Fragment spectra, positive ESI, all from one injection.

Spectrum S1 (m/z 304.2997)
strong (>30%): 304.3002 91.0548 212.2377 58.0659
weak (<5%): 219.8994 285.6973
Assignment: Benzododecinium, CCCCCCCCCCCC[N+](C)(C)Cc1ccccc1 or a close isomer (C21H38N, [M]+). Likely class: Benzene and substituted derivatives. Confidence 0.97. It comes off at 5.5 min.
Candidates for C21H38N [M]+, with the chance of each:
  Benzododecinium, CCCCCCCCCCCC[N+](C)(C)Cc1ccccc1 (0.97)
  other (0.03)
Fragment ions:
  58.0659 C3H8N+
  91.0548 C7H7+
  212.2377 C14H30N+
  304.3002 C21H38N+ (precursor)

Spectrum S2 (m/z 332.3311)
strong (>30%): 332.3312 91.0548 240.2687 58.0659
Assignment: The ion is C23H42N+. Likely class: Benzene and substituted derivatives. Confidence 1.00. It comes off at 5.5 min.
Fragment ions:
  58.0659 C3H8N+
  91.0548 C7H7+
  240.2687 C16H34N+
  332.3312 C23H42N+ (precursor)

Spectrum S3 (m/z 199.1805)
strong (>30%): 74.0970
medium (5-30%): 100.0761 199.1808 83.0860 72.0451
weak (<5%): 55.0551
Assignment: C11H23N2O+; most likely C11H22N2O as [M+H]+. No structure assigned. Likely class: Organic carbonic acids and derivatives. Confidence 0.96. It comes off at 5.5 min.
Candidates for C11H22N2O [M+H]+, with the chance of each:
  3-cyclohexyl-1,1-diethylurea, CCN(CC)C(=O)NC1CCCCC1 (0.20)
  other (0.80)
Fragment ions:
  72.0451 C3H6NO+
  74.0970 C4H12N+
  83.0860 C6H11+
  100.0761 C5H10NO+
  199.1808 C11H23N2O+ (precursor)

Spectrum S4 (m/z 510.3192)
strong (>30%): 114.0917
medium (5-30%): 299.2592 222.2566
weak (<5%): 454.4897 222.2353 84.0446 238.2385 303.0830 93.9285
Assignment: The ion is C24H49NO8P+. Confidence 0.91. It comes off at 5.5 min.
Candidates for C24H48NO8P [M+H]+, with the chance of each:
  CCCCCCCCCCCCCCC(=O)OCC(O)COP(=O)(O)OCCNC(=O)CCC (0.42)
  other (0.58)
Fragment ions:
  84.0446 C4H6NO+
  114.0917 C6H12NO+
  299.2592 C18H35O3+

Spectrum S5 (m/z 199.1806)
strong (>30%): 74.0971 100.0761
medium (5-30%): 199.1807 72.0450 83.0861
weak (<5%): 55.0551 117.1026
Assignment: C11H23N2O+; most likely C11H22N2O as [M+H]+. No structure assigned. Likely class: Organic carbonic acids and derivatives. Confidence 0.96. It comes off at 5.6 min.
Candidates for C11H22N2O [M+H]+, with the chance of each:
  3-cyclohexyl-1,1-diethylurea, CCN(CC)C(=O)NC1CCCCC1 (0.20)
  other (0.80)
Fragment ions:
  72.0450 C3H6NO+
  74.0971 C4H12N+
  83.0861 C6H11+
  100.0761 C5H10NO+
  199.1807 C11H23N2O+ (precursor)

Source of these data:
The study covers: Botrytis cinerea, Bacillus subtilis
Instrument: Q Exactive HF
Method: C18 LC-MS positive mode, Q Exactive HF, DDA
Study: Botrytis-Bacillus - Interaction
Accession: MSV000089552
